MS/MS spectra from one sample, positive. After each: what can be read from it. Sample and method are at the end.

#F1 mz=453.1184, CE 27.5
- Very strong: 123.044 [C7H7O2+]	137.024 [C7H5O3+]	191.034 [C10H7O4+]
- Strong: 147.044 [C9H7O2+]	163.039 [C9H7O3+]	301.071 [C16H13O6+ loss of C8H8O3]	313.071 [C17H13O6+ loss of C7H8O3]
- Medium: 100.113	119.050 [C8H7O+]	135.044 [C8H7O2+]	161.060 [C10H9O2+]	165.055 [C9H9O3+]	207.065 [C11H11O4+]	259.060 [C14H11O5+ loss of C10H10O4]	271.060 [C15H11O5+ loss of C9H10O4]	317.066 [C16H13O7+ loss of C8H8O2]	343.081 [C18H15O7+ loss of C6H6O2]	411.108 [C22H19O8+ loss of C2H2O]
Which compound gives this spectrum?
The ion is C24H21O9+. Likely class: Flavonoids.

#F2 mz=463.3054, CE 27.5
- Very strong: 67.055 [C5H7+]	81.071 [C6H9+]	93.070 [C7H9+]	463.307 [C27H43O6+ precursor]
- Strong: 79.055 [C6H7+]	91.055 [C7H7+]	95.086 [C7H11+]	107.086 [C8H11+]	149.133 [C11H17+]
- Medium: 55.055 [C4H7+]	69.071 [C5H9+]	83.086 [C6H11+]	105.070 [C8H9+]	121.101 [C9H13+]	131.086 [C10H11+]	133.101 [C10H13+]	159.117 [C12H15+]	195.138 [C12H19O2+]
Which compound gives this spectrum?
The ion is C27H43O6+.

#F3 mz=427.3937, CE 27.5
- Very strong: 81.071 [C6H9+]	95.086 [C7H11+]	109.102 [C8H13+]
- Strong: 67.055 [C5H7+]	69.071 [C5H9+]	93.071 [C7H9+]	107.086 [C8H11+]	121.101 [C9H13+]	123.117 [C9H15+]	135.117 [C10H15+]	149.133 [C11H17+]	427.395 [C30H51O+ precursor]
- Medium: 55.055 [C4H7+]	79.055 [C6H7+]	83.086 [C6H11+]	105.071 [C8H9+]	119.086 [C9H11+]	163.148 [C12H19+]
Best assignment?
Ion C30H51O+, likely [M+H]+ of C30H50O; structure open.
Candidates for C30H50O [M+H]+, with the chance of each: Friedelin, CC1C(=O)CCC2C1(C)CCC1C2(C)CCC2(C)C3CC(C)(C)CCC3(C)CCC12C (0.48); Germanicol, CC1(C)C=C2C3CCC4C5(C)CCC(O)C(C)(C)C5CCC4(C)C3(C)CCC2(C)CC1 (0.08); CC1C(=O)CCC2C1(C)CCC1(C)C3(C)CCC4(C)CCC(C)(C)CC4C3CCC21C (0.05); CC1CC(C)(C)CC2C1CCC1(C)C3CCC4(C)C(C)C(=O)CCC4C3(C)CCC21C (0.03); something else (0.36)

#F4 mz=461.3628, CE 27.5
- Very strong: 81.071 [C6H9+]	95.086 [C7H11+]	151.075 [C9H11O2+]	443.352 [C29H47O3+ loss of H2O]
- Strong: 55.055 [C4H7+]	57.071 [C4H9+]	67.055 [C5H7+]	69.071 [C5H9+]	71.086 [C5H11+]	83.086 [C6H11+]	97.102 [C7H13+]	109.102 [C8H13+]	123.117 [C9H15+]	137.060 [C8H9O2+]	165.092 [C10H13O2+]	177.091 [C11H13O2+]	401.342 [C27H45O2+ loss of C2H4O2]	461.362 [C29H49O4+ precursor]
Best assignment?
The ion is C29H49O4+.

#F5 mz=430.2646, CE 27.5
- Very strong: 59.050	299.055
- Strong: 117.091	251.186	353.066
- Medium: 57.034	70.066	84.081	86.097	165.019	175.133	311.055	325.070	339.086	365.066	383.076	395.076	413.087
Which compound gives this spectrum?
Not annotated.

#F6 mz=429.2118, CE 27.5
- Very strong: 81.034 [C5H5O+]	211.133 [C12H19O3+]
- Strong: 69.034 [C4H5O+]	85.029 [C4H5O2+]	97.029 [C5H5O2+]	193.122 [C12H17O2+]	429.213 [C21H33O9+ precursor]
- Medium: 57.034 [C3H5O+]	67.055 [C5H7+]	79.055 [C6H7+]	81.070 [C6H9+]	83.050 [C5H7O+]	83.086 [C6H11+]	91.055 [C7H7+]	95.050 [C6H7O+]	105.070 [C8H9+]	109.029 [C6H5O2+]	119.086 [C9H11+]
What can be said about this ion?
The ion is C21H33O9+.

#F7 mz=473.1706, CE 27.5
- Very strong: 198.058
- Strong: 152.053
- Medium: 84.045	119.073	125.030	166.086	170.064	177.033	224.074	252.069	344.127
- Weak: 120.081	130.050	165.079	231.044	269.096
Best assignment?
Unassigned.

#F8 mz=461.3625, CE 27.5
- Very strong: 81.071 [C6H9+]	137.060 [C8H9O2+]
- Strong: 55.055 [C4H7+]	57.071 [C4H9+]	69.071 [C5H9+]	71.086 [C5H11+]	83.086 [C6H11+]	95.086 [C7H11+]	109.102 [C8H13+]	173.096 [C12H13O+]	187.112 [C13H15O+]	205.123 [C13H17O2+]	383.331 [C27H43O+ loss of C2H6O3]	401.342 [C27H45O2+ loss of C2H4O2]
- Medium: 67.055 [C5H7+]	97.102 [C7H13+]	109.065 [C7H9O+]	127.039 [C6H7O3+]
Identity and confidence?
The ion is C29H49O4+.

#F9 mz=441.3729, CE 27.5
- Very strong: 95.086 [C7H11+]	109.102 [C8H13+]
- Strong: 67.055 [C5H7+]	69.071 [C5H9+]	81.071 [C6H9+]	93.070 [C7H9+]	107.086 [C8H11+]	119.086 [C9H11+]	121.102 [C9H13+]	123.081 [C8H11O+]	123.117 [C9H15+]	133.101 [C10H13+]	135.117 [C10H15+]	441.372 [C30H49O2+ precursor]
- Medium: 85.066 [C5H9O+]	105.070 [C8H9+]	149.133 [C11H17+]	369.316 [C26H41O+ loss of C4H8O]
Annotation?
The ion is C30H49O2+. Likely class: Prenol lipids.
Candidates for C30H48O2 [M+H]+, with the chance of each: allobetulone, CC1(C)CCC23CCC4(C)C(CCC5C6(C)CCC(=O)C(C)(C)C6CCC54C)C2C1OC3 (0.08); Betulinaldehyde, C=C(C)C1CCC2(C=O)CCC3(C)C(CCC4C5(C)CCC(O)C(C)(C)C5CCC43C)C12 (0.04); CC1(C)CCC23CCC4(C)C(CCC5C6(C)C(=O)CCC(C)(C)C6CCC54C)C2C1OC3 (0.04); C=C(C=O)C1CCC2(C)CCC3(C)C(CCC4C5(C)CCC(O)C(C)(C)C5CCC43C)C12 (0.03); something else (0.81)

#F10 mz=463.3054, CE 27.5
- Very strong: 67.055 [C5H7+]	81.071 [C6H9+]	93.070 [C7H9+]	463.307 [C27H43O6+ precursor]
- Strong: 69.071 [C5H9+]	79.055 [C6H7+]	91.055 [C7H7+]	95.086 [C7H11+]	107.086 [C8H11+]	121.101 [C9H13+]	149.133 [C11H17+]
- Medium: 55.055 [C4H7+]	83.086 [C6H11+]	97.065 [C6H9O+]	105.070 [C8H9+]	117.070 [C9H9+]	159.117 [C12H15+]	195.138 [C12H19O2+]
What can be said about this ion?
The ion is C27H43O6+.

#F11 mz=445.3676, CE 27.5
- Very strong: 69.071 [C5H9+]	81.071 [C6H9+]	95.086 [C7H11+]	139.075 [C8H11O2+]
- Strong: 55.055 [C4H7+]	57.071 [C4H9+]	67.055 [C5H7+]	71.086 [C5H11+]	83.086 [C6H11+]	93.070 [C7H9+]	97.102 [C7H13+]	107.086 [C8H11+]	109.102 [C8H13+]	121.101 [C9H13+]	123.117 [C9H15+]	135.117 [C10H15+]	165.091 [C10H13O2+]	445.363 [C29H49O3+ precursor]
Annotation?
The ion is C29H49O3+.
Candidates for C29H48O3 [M+H]+, with the chance of each: Cc1c(C)c2c(c(C=O)c1O)CCC(C)(CCCC(C)CCCC(C)CCCC(C)C)O2 (0.08); CC(=CCC1=C(C)C(=O)C2(C)OC2(C)C1=O)CCCC(C)CCCC(C)CCCC(C)C (0.04); something else (0.88)

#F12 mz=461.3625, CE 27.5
- Very strong: 69.071 [C5H9+]	81.071 [C6H9+]	95.086 [C7H11+]	125.060 [C7H9O2+]	137.060 [C8H9O2+]
- Strong: 55.055 [C4H7+]	57.071 [C4H9+]	71.050 [C4H7O+]	83.086 [C6H11+]	97.102 [C7H13+]	109.101 [C8H13+]	127.039 [C6H7O3+]	165.091 [C10H13O2+]	167.070 [C9H11O3+]
- Medium: 67.055 [C5H7+]	99.045 [C5H7O2+]	111.117 [C8H15+]	123.117 [C9H15+]
What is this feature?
The ion is C29H49O4+.

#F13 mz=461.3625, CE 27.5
- Very strong: 57.071 [C4H9+]	69.071 [C5H9+]	81.071 [C6H9+]	95.086 [C7H11+]	137.060 [C8H9O2+]	401.341 [C27H45O2+ loss of C2H4O2]
- Strong: 55.055 [C4H7+]	71.086 [C5H11+]	83.086 [C6H11+]	91.055 [C7H7+]	93.070 [C7H9+]	97.102 [C7H13+]	107.086 [C8H11+]	109.102 [C8H13+]	127.039 [C6H7O3+]	173.096 [C12H13O+]	183.065 [C9H11O4+]	461.362 [C29H49O4+ precursor]
Which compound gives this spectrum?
The ion is C29H49O4+.

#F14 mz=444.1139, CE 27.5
- Very strong: 176.034 [C9H6NO3+]
- Strong: 268.082 [C12H14NO6+ loss of C6H8O6]
- Medium: 250.071 [C12H12NO5+ loss of C6H10O7]
- Weak: 194.045 [C9H8NO4+]
Annotation?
The ion is C18H22NO12+.

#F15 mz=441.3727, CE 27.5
- Very strong: 81.071 [C6H9+]	95.086 [C7H11+]	107.086 [C8H11+]	109.102 [C8H13+]	121.102 [C9H13+]	441.375 [C30H49O2+ precursor]
- Strong: 67.055 [C5H7+]	69.071 [C5H9+]	93.071 [C7H9+]	105.070 [C8H9+]	119.086 [C9H11+]	123.117 [C9H15+]	133.101 [C10H13+]	135.117 [C10H15+]	147.117 [C11H15+]	161.132 [C12H17+]
- Medium: 149.133 [C11H17+]	423.361
Best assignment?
The ion is C30H49O2+.
Candidates for C30H48O2 [M+H]+, with the chance of each: allobetulone, CC1(C)CCC23CCC4(C)C(CCC5C6(C)CCC(=O)C(C)(C)C6CCC54C)C2C1OC3 (0.08); Betulinaldehyde, C=C(C)C1CCC2(C=O)CCC3(C)C(CCC4C5(C)CCC(O)C(C)(C)C5CCC43C)C12 (0.04); CC1(C)CCC23CCC4(C)C(CCC5C6(C)C(=O)CCC(C)(C)C6CCC54C)C2C1OC3 (0.04); C=C(C=O)C1CCC2(C)CCC3(C)C(CCC4C5(C)CCC(O)C(C)(C)C5CCC43C)C12 (0.03); something else (0.81)

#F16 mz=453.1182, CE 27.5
- Very strong: 123.044 [C7H7O2+]	191.034 [C10H7O4+]
- Strong: 137.023 [C7H5O3+]	163.039 [C9H7O3+]	301.071 [C16H13O6+ loss of C8H8O3]	343.081 [C18H15O7+ loss of C6H6O2]
- Medium: 70.066	119.050 [C8H7O+]	135.044 [C8H7O2+]	147.044 [C9H7O2+]	161.060 [C10H9O2+]	165.055 [C9H9O3+]	203.034 [C11H7O4+]	207.065 [C11H11O4+]	259.060 [C14H11O5+ loss of C10H10O4]	313.070 [C17H13O6+ loss of C7H8O3]	317.065 [C16H13O7+ loss of C8H8O2]	411.106
Annotation?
The ion is C24H21O9+.

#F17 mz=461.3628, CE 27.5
- Very strong: 69.071 [C5H9+]	81.071 [C6H9+]	95.086 [C7H11+]	165.091 [C10H13O2+]
- Strong: 55.055 [C4H7+]	67.055 [C5H7+]	79.055 [C6H7+]	83.086 [C6H11+]	93.070 [C7H9+]	97.101 [C7H13+]	107.086 [C8H11+]	109.102 [C8H13+]	119.086 [C9H11+]	121.101 [C9H13+]	137.060 [C8H9O2+]	139.076 [C8H11O2+]	433.239	443.348
What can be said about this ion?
The ion is C29H49O4+.

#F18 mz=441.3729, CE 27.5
- Very strong: 95.086 [C7H11+]	107.086 [C8H11+]	109.102 [C8H13+]
- Strong: 67.055 [C5H7+]	69.071 [C5H9+]	81.071 [C6H9+]	93.070 [C7H9+]	105.070 [C8H9+]	119.086 [C9H11+]	121.101 [C9H13+]	123.117 [C9H15+]	133.101 [C10H13+]	135.117 [C10H15+]	145.101 [C11H13+]	147.117 [C11H15+]	159.117 [C12H15+]	423.363 [C30H47O+ loss of H2O]	441.374 [C30H49O2+ precursor]
What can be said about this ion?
The ion is C30H49O2+. Likely class: Prenol lipids.
Candidates for C30H48O2 [M+H]+, with the chance of each: allobetulone, CC1(C)CCC23CCC4(C)C(CCC5C6(C)CCC(=O)C(C)(C)C6CCC54C)C2C1OC3 (0.08); Betulinaldehyde, C=C(C)C1CCC2(C=O)CCC3(C)C(CCC4C5(C)CCC(O)C(C)(C)C5CCC43C)C12 (0.04); CC1(C)CCC23CCC4(C)C(CCC5C6(C)C(=O)CCC(C)(C)C6CCC54C)C2C1OC3 (0.04); C=C(C=O)C1CCC2(C)CCC3(C)C(CCC4C5(C)CCC(O)C(C)(C)C5CCC43C)C12 (0.03); something else (0.81)

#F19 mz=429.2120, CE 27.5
- Very strong: 81.034 [C5H5O+]	211.133 [C12H19O3+]
- Strong: 69.034 [C4H5O+]	97.029 [C5H5O2+]	193.122 [C12H17O2+]	429.213 [C21H33O9+ precursor]
- Medium: 55.055 [C4H7+]	57.034 [C3H5O+]	67.055 [C5H7+]	81.071 [C6H9+]	83.050 [C5H7O+]	83.086 [C6H11+]	85.029 [C4H5O2+]	91.055 [C7H7+]	95.050 [C6H7O+]	105.070 [C8H9+]	109.029 [C6H5O2+]	127.039 [C6H7O3+]
What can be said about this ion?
The ion is C21H33O9+.

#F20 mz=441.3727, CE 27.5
- Very strong: 95.086 [C7H11+]	109.102 [C8H13+]	441.374 [C30H49O2+ precursor]
- Strong: 67.055 [C5H7+]	69.071 [C5H9+]	81.071 [C6H9+]	93.070 [C7H9+]	105.070 [C8H9+]	107.086 [C8H11+]	119.086 [C9H11+]	121.102 [C9H13+]	123.117 [C9H15+]	133.101 [C10H13+]	135.117 [C10H15+]
- Medium: 79.055 [C6H7+]	137.133 [C10H17+]	147.117 [C11H15+]	149.133 [C11H17+]
Which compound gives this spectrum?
The ion is C30H49O2+.
Candidates for C30H48O2 [M+H]+, with the chance of each: allobetulone, CC1(C)CCC23CCC4(C)C(CCC5C6(C)CCC(=O)C(C)(C)C6CCC54C)C2C1OC3 (0.08); Betulinaldehyde, C=C(C)C1CCC2(C=O)CCC3(C)C(CCC4C5(C)CCC(O)C(C)(C)C5CCC43C)C12 (0.04); CC1(C)CCC23CCC4(C)C(CCC5C6(C)C(=O)CCC(C)(C)C6CCC54C)C2C1OC3 (0.04); C=C(C=O)C1CCC2(C)CCC3(C)C(CCC4C5(C)CCC(O)C(C)(C)C5CCC43C)C12 (0.03); something else (0.81)

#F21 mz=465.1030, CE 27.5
- Very strong: 303.050 [C15H11O7+ loss of C6H10O5]
- Medium: 153.018 [C7H5O4+]	165.018 [C8H5O4+]	229.050 [C13H9O4+]	315.050 [C16H11O7+ loss of C5H10O5]	345.060 [C17H13O8+ loss of C4H8O4]	369.061 [C19H13O8+ loss of C2H8O4]
- Weak: 137.023 [C7H5O3+]	399.072 [C20H15O9+ loss of CH6O3]	429.082 [C21H17O10+ loss of 2 H2O]
What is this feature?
The ion is C21H21O12+. Likely class: Flavonoids.

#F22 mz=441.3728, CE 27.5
- Very strong: 95.086 [C7H11+]	109.102 [C8H13+]	441.374 [C30H49O2+ precursor]
- Strong: 67.055 [C5H7+]	69.071 [C5H9+]	81.071 [C6H9+]	93.071 [C7H9+]	107.086 [C8H11+]	119.086 [C9H11+]	121.101 [C9H13+]	123.117 [C9H15+]	133.101 [C10H13+]	135.117 [C10H15+]	205.195 [C15H25+]	217.195 [C16H25+]
- Medium: 83.086 [C6H11+]	147.117 [C11H15+]	149.133 [C11H17+]
Which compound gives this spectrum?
The ion is C30H49O2+.

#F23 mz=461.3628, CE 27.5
- Very strong: 69.071 [C5H9+]	81.071 [C6H9+]	95.086 [C7H11+]	443.351	461.362 [C29H49O4+ precursor]
- Strong: 55.055 [C4H7+]	57.071 [C4H9+]	67.055 [C5H7+]	83.086 [C6H11+]	93.070 [C7H9+]	105.070 [C8H9+]	107.050 [C7H7O+]	107.086 [C8H11+]	109.102 [C8H13+]	119.086 [C9H11+]	121.101 [C9H13+]	139.075 [C8H11O2+]	425.341 [C29H45O2+ loss of 2 H2O]
Which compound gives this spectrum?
The ion is C29H49O4+.

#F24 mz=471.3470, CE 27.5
- Very strong: 69.071 [C5H9+]	471.348 [C30H47O4+ precursor]
- Strong: 95.086 [C7H11+]	97.065 [C6H9O+]	109.102 [C8H13+]	139.075 [C8H11O2+]	157.086 [C8H13O3+]
- Medium: 67.055 [C5H7+]	81.071 [C6H9+]	93.070 [C7H9+]	105.070 [C8H9+]	107.086 [C8H11+]	119.086 [C9H11+]	121.101 [C9H13+]	133.101 [C10H13+]	145.101 [C11H13+]	147.117 [C11H15+]	297.258 [C22H33+ loss of C8H14O4]
Which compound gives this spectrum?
The ion is C30H47O4+.

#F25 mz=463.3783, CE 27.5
- Very strong: 169.086 [C9H13O3+]
- Strong: 69.071 [C5H9+]	81.071 [C6H9+]	95.086 [C7H11+]	151.076 [C9H11O2+]
- Medium: 55.055 [C4H7+]	57.071 [C4H9+]	67.055 [C5H7+]	71.086 [C5H11+]	83.086 [C6H11+]	97.102 [C7H13+]	107.086 [C8H11+]	109.102 [C8H13+]	111.117 [C8H15+]	123.081 [C8H11O+]	133.065 [C9H9O+]	137.096 [C9H13O+]	403.358 [C27H47O2+ loss of C2H4O2]
Annotation?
The ion is C29H51O4+.

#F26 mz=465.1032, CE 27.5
- Very strong: 315.050 [C16H11O7+ loss of C5H10O5]	345.061 [C17H13O8+ loss of C4H8O4]
- Strong: 369.061 [C19H13O8+ loss of C2H8O4]	429.082 [C21H17O10+ loss of 2 H2O]
- Medium: 151.039 [C8H7O3+]	153.018 [C7H5O4+]	165.018 [C8H5O4+]	177.018 [C9H5O4+]	191.034 [C10H7O4+]	195.029 [C9H7O5+]	327.051 [C17H11O7+ loss of C4H10O5]	341.066 [C18H13O7+ loss of C3H8O5]	355.081 [C19H15O7+ loss of C2H6O5]	381.061 [C20H13O8+ loss of CH8O4]	393.060	399.071 [C20H15O9+ loss of CH6O3]	411.071 [C21H15O9+ loss of 3 H2O]	447.093 [C21H19O11+ loss of H2O]
What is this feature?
The ion is C21H21O12+.

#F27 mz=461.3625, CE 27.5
- Very strong: 69.071 [C5H9+]	81.071 [C6H9+]	95.086 [C7H11+]	125.060 [C7H9O2+]	137.060 [C8H9O2+]
- Strong: 55.055 [C4H7+]	57.071 [C4H9+]	67.055 [C5H7+]	71.050 [C4H7O+]	83.086 [C6H11+]	97.102 [C7H13+]	109.102 [C8H13+]	127.039 [C6H7O3+]	167.070 [C9H11O3+]	179.071 [C10H11O3+]
- Medium: 111.117 [C8H15+]	123.117 [C9H15+]	443.351 [C29H47O3+ loss of H2O]
Annotation?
The ion is C29H49O4+.

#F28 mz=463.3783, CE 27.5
- Very strong: 139.075 [C8H11O2+]
- Strong: 57.071 [C4H9+]	71.086 [C5H11+]	127.076 [C7H11O2+]	445.368 [C29H49O3+ loss of H2O]	463.379 [C29H51O4+ precursor]
- Medium: 55.055 [C4H7+]	69.071 [C5H9+]	81.071 [C6H9+]	83.086 [C6H11+]	85.102 [C6H13+]	95.086 [C7H11+]	109.065 [C7H9O+]	125.060 [C7H9O2+]	177.091 [C11H13O2+]	319.299	347.331 [C24H43O+ loss of C5H8O3]	417.373 [C28H49O2+ loss of CH2O2]
Best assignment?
The ion is C29H51O4+.
Candidates for C29H50O4 [M+H]+, with the chance of each: CC1=C(C)C(=O)C2(CCC(C)(O)CCCC(C)CCCC(C)CCCC(C)C)OC2(C)C1=O (0.13); Alpha-Tocospiro A, CC(=O)C1(O)C(C)=C(C)C(=O)C12CCC(C)(CCCC(C)CCCC(C)CCCC(C)C)O2 (0.13); CC1=C(CCC(C)(O)CCCC(C)CCCC(C)CCCC(C)C)C(=O)C2(C)OC2(C)C1=O (0.10); CC1=C2CCC(C)(CCCC(C)CCCC(C)CCCC(C)C)OC23OC3(C)C(C)(O)C1=O (0.08); CC1=C(C)C(=O)C2(C)OC(C)(CCCC(C)CCCC(C)CCCC(C)C)CCC2(O)C1=O (0.07); something else (0.49)

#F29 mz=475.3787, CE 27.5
- Very strong: 57.071 [C4H9+]	69.071 [C5H9+]	95.086 [C7H11+]	417.337 [C27H45O3+ loss of C3H6O]	425.341 [C29H45O2+ loss of CH6O2]	457.368 [C30H49O3+ loss of H2O]
- Strong: 71.086 [C5H11+]	81.071 [C6H9+]	93.071 [C7H9+]	105.070 [C8H9+]	107.050 [C7H7O+]	107.086 [C8H11+]	109.102 [C8H13+]	119.086 [C9H11+]	145.101 [C11H13+]	183.102 [C10H15O3+]	251.047	363.172
Which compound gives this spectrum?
The ion is C30H51O4+.

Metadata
Species named by the depositors: Tamarindus indica
Acquired on: Q Exactive
Study: Reference metabolome of Tamarindus indica, several tissues, redundant spectra removed
